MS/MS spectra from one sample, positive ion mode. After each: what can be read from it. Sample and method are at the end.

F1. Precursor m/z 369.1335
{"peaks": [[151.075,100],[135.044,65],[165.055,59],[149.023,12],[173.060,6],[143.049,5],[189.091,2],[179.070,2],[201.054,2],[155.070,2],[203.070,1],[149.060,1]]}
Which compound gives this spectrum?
Ion formula C21H21O6+; adduct and structure open. Retention time: 591 s.
Peak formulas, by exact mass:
  135.044 C8H7O2+
  143.049 C10H7O+
  149.023 C8H5O3+
  151.075 C9H11O2+
  165.055 C9H9O3+
  173.060 C11H9O2+

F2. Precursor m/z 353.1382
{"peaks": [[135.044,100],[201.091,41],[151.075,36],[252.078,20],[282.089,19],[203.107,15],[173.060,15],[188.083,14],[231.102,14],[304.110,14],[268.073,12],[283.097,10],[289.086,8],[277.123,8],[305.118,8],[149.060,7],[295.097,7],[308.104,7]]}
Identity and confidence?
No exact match. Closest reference: eudesmin, COc1ccc(C2OCC3C(c4ccc(OC)c(OC)c4)OCC23)cc1OC ([M+H-H2O]+ 369.1697), shifted by -16.0313 (-CH4). That gives C21H21O5+. The formula is firmer than the structure. Retention time: 592 s.
Peak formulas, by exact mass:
  135.044 C8H7O2+
  149.060 C9H9O2+
  151.075 C9H11O2+
  173.060 C11H9O2+
  188.083 C12H12O2+•
  201.091 C13H13O2+
  203.107 C13H15O2+
  231.102 C14H15O3+
  252.078 C16H12O3+•
  268.073 C16H12O4+•
  277.123 C19H17O2+ (loss of C2H4O3)
  282.089 C17H14O4+•
  283.097 C17H15O4+ (loss of C4H6O)
  289.086 C19H13O3+ (loss of C2H8O2)
  295.097 C18H15O4+ (loss of C3H6O)
  304.110 C20H16O3+•
  305.118 C20H17O3+ (loss of CH4O2)

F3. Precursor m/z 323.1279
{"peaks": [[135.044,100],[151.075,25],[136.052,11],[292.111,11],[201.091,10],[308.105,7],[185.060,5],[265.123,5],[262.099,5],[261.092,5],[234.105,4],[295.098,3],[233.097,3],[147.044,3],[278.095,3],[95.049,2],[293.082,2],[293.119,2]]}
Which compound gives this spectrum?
Ion formula C20H19O4+; adduct and structure open. May be an in-source fragment. Retention time: 592 s.
Peak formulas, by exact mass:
  135.044 C8H7O2+
  136.052 C8H8O2+•
  151.075 C9H11O2+
  185.060 C12H9O2+
  201.091 C13H13O2+
  261.092 C18H13O2+ (loss of C2H6O2)
  265.123 C18H17O2+ (loss of C2H2O2)

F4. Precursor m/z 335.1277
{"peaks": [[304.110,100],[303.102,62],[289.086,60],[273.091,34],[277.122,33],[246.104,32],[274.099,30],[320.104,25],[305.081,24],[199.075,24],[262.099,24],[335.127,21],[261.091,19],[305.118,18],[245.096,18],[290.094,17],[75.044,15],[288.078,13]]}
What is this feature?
Ion formula C21H19O4+; adduct and structure open. Retention time: 592 s.
Peak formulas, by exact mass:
  75.044 C3H7O2+
  199.075 C13H11O2+
  245.096 C18H13O+ (loss of C3H6O3)
  246.104 C18H14O+•
  261.091 C18H13O2+ (loss of C3H6O2)
  262.099 C18H14O2+•
  273.091 C19H13O2+ (loss of C2H6O2)
  274.099 C19H14O2+•
  277.122 C19H17O2+ (loss of C2H2O2)
  288.078 C19H12O3+•
  289.086 C19H13O3+ (loss of C2H6O)
  290.094 C19H14O3+•
  303.102 C20H15O3+ (loss of CH4O)
  304.110 C20H16O3+•
  305.081 C19H13O4+ (loss of C2H6)
  305.118 C20H17O3+ (loss of CH2O)
  320.104 C20H16O4+•
  335.127 precursor

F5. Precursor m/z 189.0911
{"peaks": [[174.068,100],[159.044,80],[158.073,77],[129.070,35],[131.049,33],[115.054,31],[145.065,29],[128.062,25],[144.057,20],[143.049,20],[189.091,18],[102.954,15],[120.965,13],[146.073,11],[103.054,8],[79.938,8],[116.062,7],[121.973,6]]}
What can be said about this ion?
Ion formula C12H13O2+; adduct and structure open. May be an in-source fragment. Retention time: 592 s.
Peak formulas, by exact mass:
  103.054 C8H7+ (loss of C4H6O2)
  115.054 C9H7+ (loss of C3H6O2)
  128.062 C10H8+•
  129.070 C10H9+ (loss of C2H4O2)
  131.049 C9H7O+ (loss of C3H6O)
  143.049 C10H7O+ (loss of C2H6O)
  144.057 C10H8O+•
  145.065 C10H9O+ (loss of C2H4O)
  146.073 C10H10O+•
  158.073 C11H10O+•
  159.044 C10H7O2+ (loss of C2H6)
  174.068 C11H10O2+•
  189.091 precursor

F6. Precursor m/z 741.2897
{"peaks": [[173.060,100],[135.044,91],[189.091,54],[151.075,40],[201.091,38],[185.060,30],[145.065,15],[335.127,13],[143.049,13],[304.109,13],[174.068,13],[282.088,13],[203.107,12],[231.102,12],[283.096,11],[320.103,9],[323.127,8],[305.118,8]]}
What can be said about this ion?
Ion formula C42H45O12+; adduct and structure open. Likely class: Furanoid lignans. Retention time: 592 s.
Chance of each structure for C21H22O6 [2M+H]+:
  Planinin, COc1ccc(C2OCC3C(c4ccc5c(c4)OCO5)OCC23)cc1OC (0.30)
  other (0.70)
Peak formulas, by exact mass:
  135.044 C8H7O2+
  143.049 C10H7O+
  145.065 C10H9O+
  151.075 C9H11O2+
  173.060 C11H9O2+
  174.068 C11H10O2+•
  185.060 C12H9O2+
  189.091 C12H13O2+
  201.091 C13H13O2+
  203.107 C13H15O2+
  231.102 C14H15O3+
  282.088 C17H14O4+•
  283.096 C17H15O4+
  304.109 C20H16O3+•
  305.118 C20H17O3+
  323.127 C20H19O4+
  335.127 C21H19O4+

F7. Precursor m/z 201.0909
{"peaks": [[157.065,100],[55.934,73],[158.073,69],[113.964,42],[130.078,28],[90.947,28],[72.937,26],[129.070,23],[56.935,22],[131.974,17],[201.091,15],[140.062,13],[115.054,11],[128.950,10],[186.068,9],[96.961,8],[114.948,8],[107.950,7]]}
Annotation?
Ion formula C13H13O2+; adduct and structure open. May be an in-source fragment. Retention time: 593 s.
Peak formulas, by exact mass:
  115.054 C9H7+ (loss of C4H6O2)
  129.070 C10H9+ (loss of C3H4O2)
  130.078 C10H10+•
  140.062 C11H8+•
  157.065 C11H9O+ (loss of C2H4O)
  158.073 C11H10O+•
  201.091 precursor

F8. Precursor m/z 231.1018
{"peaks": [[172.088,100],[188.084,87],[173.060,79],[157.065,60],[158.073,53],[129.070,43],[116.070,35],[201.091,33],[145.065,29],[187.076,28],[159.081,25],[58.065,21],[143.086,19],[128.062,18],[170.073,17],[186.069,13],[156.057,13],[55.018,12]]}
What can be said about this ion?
Likely formula C14H14O3 ([M+H]+, ion C14H15O3+). Retention time: 593 s.
Peak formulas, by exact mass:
  55.018 C3H3O+
  128.062 C10H8+•
  129.070 C10H9+
  143.086 C11H11+ (loss of C3H4O3)
  145.065 C10H9O+ (loss of C4H6O2)
  156.057 C11H8O+•
  157.065 C11H9O+ (loss of C3H6O2)
  158.073 C11H10O+•
  159.081 C11H11O+ (loss of C3H4O2)
  170.073 C12H10O+•
  172.088 C12H12O+•
  173.060 C11H9O2+ (loss of C3H6O)
  187.076 C12H11O2+ (loss of C2H4O)
  188.084 C12H12O2+•
  201.091 C13H13O2+ (loss of CH2O)

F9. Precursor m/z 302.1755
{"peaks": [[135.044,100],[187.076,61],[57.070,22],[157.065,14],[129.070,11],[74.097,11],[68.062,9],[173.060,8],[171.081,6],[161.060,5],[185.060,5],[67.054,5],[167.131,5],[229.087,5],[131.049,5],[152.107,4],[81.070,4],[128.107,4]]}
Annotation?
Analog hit: 4,5-Dihydropiperlonguminine | CC(C)CNC(=O)C=CCCc1ccc2c(c1)OCO2 | [M+H]+ | delta +26.0157 | +C2H2. Likely C18H23NO3, observed as [M+H]+. The link is tentative. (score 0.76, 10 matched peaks). Retention time: 603 s.
Peak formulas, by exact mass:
  57.070 C4H9+
  74.097 C4H12N+
  81.070 C6H9+
  128.107 C7H14NO+
  135.044 C8H7O2+
  161.060 C10H9O2+
  171.081 C12H11O+
  187.076 C12H11O2+

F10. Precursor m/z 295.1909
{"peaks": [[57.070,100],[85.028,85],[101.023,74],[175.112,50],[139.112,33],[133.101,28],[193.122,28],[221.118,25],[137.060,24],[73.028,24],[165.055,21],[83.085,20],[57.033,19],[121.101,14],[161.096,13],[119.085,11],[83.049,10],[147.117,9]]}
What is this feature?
Ion formula C17H27O4+; adduct and structure open. Retention time: 610 s.
Peak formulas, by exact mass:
  57.033 C3H5O+
  57.070 C4H9+
  73.028 C3H5O2+
  83.049 C5H7O+
  83.085 C6H11+
  85.028 C4H5O2+
  101.023 C4H5O3+
  119.085 C9H11+
  121.101 C9H13+
  133.101 C10H13+
  137.060 C8H9O2+
  139.112 C9H15O+
  147.117 C11H15+
  161.096 C11H13O+
  165.055 C9H9O3+
  175.112 C12H15O+
  193.122 C12H17O2+
  221.118 C13H17O3+ (loss of C4H10O)

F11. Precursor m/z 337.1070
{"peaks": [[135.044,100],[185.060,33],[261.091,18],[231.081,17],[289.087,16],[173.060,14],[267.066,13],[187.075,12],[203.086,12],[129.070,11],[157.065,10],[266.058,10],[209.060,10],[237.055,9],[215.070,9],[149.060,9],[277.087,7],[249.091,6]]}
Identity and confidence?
Level 2: Sesamin | C20H18O6 | [M+H-H2O]+ | c1cc2c(cc1C1OCC3C(c4ccc5c(c4)OCO5)OCC13)OCO2. Retention time: 610 s.
Peak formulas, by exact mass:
  129.070 C10H9+
  135.044 C8H7O2+
  149.060 C9H9O2+
  157.065 C11H9O+
  173.060 C11H9O2+
  185.060 C12H9O2+
  187.075 C12H11O2+
  203.086 C16H11+
  209.060 C14H9O2+
  215.070 C13H11O3+
  231.081 C17H11O+
  237.055 C15H9O3+
  249.091 C17H13O2+ (loss of C3H4O3)
  261.091 C18H13O2+ (loss of C2H4O3)
  267.066 C16H11O4+ (loss of C4H6O)
  289.087 C19H13O3+ (loss of CH4O2)

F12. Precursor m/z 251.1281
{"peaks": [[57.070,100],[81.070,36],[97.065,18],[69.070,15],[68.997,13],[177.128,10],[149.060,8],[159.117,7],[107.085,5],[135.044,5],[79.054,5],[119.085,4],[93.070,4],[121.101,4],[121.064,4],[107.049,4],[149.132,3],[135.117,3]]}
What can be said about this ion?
Likely formula C14H18O4 ([M+H]+, ion C14H19O4+). Retention time: 618 s.
Chance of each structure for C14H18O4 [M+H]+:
  3,6-ditert-butylfuro[3,2-b]furan-2,5-dione, CC(C)(C)C1=C2OC(=O)C(C(C)(C)C)=C2OC1=O (0.10)
  1,4-ditert-butylfuro[3,4-c]furan-3,6-dione, CC(C)(C)C1=C2C(=O)OC(C(C)(C)C)=C2C(=O)O1 (0.07)
  C=CC1(C)COC(=O)C12OC(C(C)CC)=CC2=O (0.06)
  other (0.77)
Peak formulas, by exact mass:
  57.070 C4H9+
  68.997 C3HO2+
  69.070 C5H9+
  79.054 C6H7+
  81.070 C6H9+
  93.070 C7H9+
  97.065 C6H9O+
  107.085 C8H11+
  119.085 C9H11+
  135.044 C8H7O2+
  149.060 C9H9O2+
  159.117 C12H15+ (loss of C2H4O4)
  177.128 C12H17O+ (loss of C2H2O3)

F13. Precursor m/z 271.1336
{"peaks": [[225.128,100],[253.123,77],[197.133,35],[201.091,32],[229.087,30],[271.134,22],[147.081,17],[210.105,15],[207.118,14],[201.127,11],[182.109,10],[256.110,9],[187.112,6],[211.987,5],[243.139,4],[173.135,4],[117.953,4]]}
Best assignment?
Ion formula C17H19O3+; adduct and structure open. Retention time: 622 s.
Peak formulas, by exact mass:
  147.081 C10H11O+
  187.112 C13H15O+ (loss of C4H4O2)
  197.133 C15H17+ (loss of C2H2O3)
  201.091 C13H13O2+ (loss of C4H6O)
  201.127 C14H17O+ (loss of C3H2O2)
  210.105 C15H14O+•
  225.128 C16H17O+ (loss of CH2O2)
  253.123 C17H17O2+ (loss of H2O)
  271.134 precursor

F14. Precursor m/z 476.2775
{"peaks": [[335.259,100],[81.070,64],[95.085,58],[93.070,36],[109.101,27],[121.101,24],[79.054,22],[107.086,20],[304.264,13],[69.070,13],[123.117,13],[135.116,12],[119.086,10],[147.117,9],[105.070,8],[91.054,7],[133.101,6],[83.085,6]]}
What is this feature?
lysophosphatidylethanolamine; LPE 18:3; C23H42NO7P; [M+H]+. Retention time: 642 s.
Peak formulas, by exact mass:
  69.070 C5H9+
  79.054 C6H7+
  81.070 C6H9+
  83.085 C6H11+
  91.054 C7H7+
  93.070 C7H9+
  95.085 C7H11+
  105.070 C8H9+
  107.086 C8H11+
  109.101 C8H13+
  119.086 C9H11+
  121.101 C9H13+
  123.117 C9H15+
  133.101 C10H13+
  135.116 C10H15+
  147.117 C11H15+
  335.259 C21H35O3+

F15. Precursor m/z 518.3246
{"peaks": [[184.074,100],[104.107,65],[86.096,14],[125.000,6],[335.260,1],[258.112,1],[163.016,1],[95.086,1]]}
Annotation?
Lipid: LPC 18:3 (C26H48NO7P, [M+H]+). Retention time: 658 s.
Peak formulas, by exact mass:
  86.096 C5H12N+
  104.107 C5H14NO+
  125.000 C2H6O4P+
  184.074 C5H15NO4P+

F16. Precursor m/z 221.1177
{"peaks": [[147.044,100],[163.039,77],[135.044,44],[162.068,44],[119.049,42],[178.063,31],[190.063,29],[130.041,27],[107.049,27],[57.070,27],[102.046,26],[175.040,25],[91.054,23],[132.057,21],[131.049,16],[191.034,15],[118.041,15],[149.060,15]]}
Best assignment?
Ion formula C13H17O3+; adduct and structure open. Retention time: 663 s.
Peak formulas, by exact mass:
  57.070 C4H9+
  91.054 C7H7+
  102.046 C8H6+•
  107.049 C7H7O+
  118.041 C8H6O+•
  119.049 C8H7O+
  130.041 C9H6O+•
  131.049 C9H7O+ (loss of C4H10O2)
  132.057 C9H8O+•
  135.044 C8H7O2+ (loss of C5H10O)
  147.044 C9H7O2+ (loss of C4H10O)
  149.060 C9H9O2+ (loss of C4H8O)
  162.068 C10H10O2+•
  163.039 C9H7O3+ (loss of C4H10)
  178.063 C10H10O3+•

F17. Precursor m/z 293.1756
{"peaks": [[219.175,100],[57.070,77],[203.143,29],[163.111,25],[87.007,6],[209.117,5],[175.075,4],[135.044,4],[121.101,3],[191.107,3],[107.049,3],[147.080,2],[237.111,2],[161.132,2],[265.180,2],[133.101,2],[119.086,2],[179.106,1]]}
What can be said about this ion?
Likely formula C17H24O4 ([M+H]+, ion C17H25O4+). Retention time: 669 s.
Chance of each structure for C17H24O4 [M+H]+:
  3-(3,5-ditert-butyl-4-hydroxyphenyl)-2-oxopropanoic acid, CC(C)(C)c1cc(CC(=O)C(=O)O)cc(C(C)(C)C)c1O (0.48)
  other (0.52)
Peak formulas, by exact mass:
  57.070 C4H9+
  87.007 C3H3O3+
  163.111 C11H15O+
  203.143 C14H19O+ (loss of C3H6O3)
  209.117 C12H17O3+ (loss of C5H8O)
  219.175 C15H23O+ (loss of C2H2O3)

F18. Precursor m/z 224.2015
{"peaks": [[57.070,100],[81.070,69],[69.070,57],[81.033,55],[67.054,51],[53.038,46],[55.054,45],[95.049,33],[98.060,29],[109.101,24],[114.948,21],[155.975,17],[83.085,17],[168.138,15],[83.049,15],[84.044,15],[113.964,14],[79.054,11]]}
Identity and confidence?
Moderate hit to Pellitorine, CCCCCC=CC=CC(=O)NCC(C)C; C14H25NO as [M+H]+. The formula is firmer than the structure. Class: Lipids and lipid-like molecules / Fatty Acyls. Retention time: 669 s.
Peak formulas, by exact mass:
  53.038 C4H5+
  55.054 C4H7+
  57.070 C4H9+
  67.054 C5H7+
  69.070 C5H9+
  79.054 C6H7+
  81.033 C5H5O+
  81.070 C6H9+
  83.049 C5H7O+
  83.085 C6H11+
  84.044 C4H6NO+
  95.049 C6H7O+
  98.060 C5H8NO+
  109.101 C8H13+
  168.138 C10H18NO+ (loss of C4H8)

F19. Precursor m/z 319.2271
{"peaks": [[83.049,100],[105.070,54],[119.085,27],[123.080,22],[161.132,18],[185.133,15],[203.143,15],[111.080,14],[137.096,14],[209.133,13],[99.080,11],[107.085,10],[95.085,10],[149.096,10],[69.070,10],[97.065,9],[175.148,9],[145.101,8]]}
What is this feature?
Likely formula C20H30O3 ([M+H]+, ion C20H31O3+). Retention time: 672 s.
Peak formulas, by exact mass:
  69.070 C5H9+
  83.049 C5H7O+
  95.085 C7H11+
  97.065 C6H9O+
  99.080 C6H11O+
  105.070 C8H9+
  107.085 C8H11+
  111.080 C7H11O+
  119.085 C9H11+
  123.080 C8H11O+
  137.096 C9H13O+
  145.101 C11H13+
  149.096 C10H13O+
  161.132 C12H17+
  175.148 C13H19+
  185.133 C14H17+
  203.143 C14H19O+

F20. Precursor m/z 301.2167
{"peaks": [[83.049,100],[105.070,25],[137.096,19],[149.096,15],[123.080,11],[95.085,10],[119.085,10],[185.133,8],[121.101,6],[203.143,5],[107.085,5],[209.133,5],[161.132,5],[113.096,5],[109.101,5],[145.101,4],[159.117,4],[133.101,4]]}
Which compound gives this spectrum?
Ion formula C20H29O2+; adduct and structure open. Retention time: 672 s.
Peak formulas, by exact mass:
  83.049 C5H7O+
  95.085 C7H11+
  105.070 C8H9+
  107.085 C8H11+
  109.101 C8H13+
  113.096 C7H13O+
  119.085 C9H11+
  121.101 C9H13+
  123.080 C8H11O+
  137.096 C9H13O+
  145.101 C11H13+
  149.096 C10H13O+
  159.117 C12H15+
  161.132 C12H17+
  185.133 C14H17+
  203.143 C14H19O+ (loss of C6H10O)

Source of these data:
Sample origin: Piper
MS platform: Orbitrap ID-X
Preparation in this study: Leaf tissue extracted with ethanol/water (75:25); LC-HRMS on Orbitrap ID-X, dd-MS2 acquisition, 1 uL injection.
Extract: ethanol/water 75:25
Method: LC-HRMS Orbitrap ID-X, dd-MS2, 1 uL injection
Material: leaf
Study: Piper Plants LC-HRMS Screening
Tags: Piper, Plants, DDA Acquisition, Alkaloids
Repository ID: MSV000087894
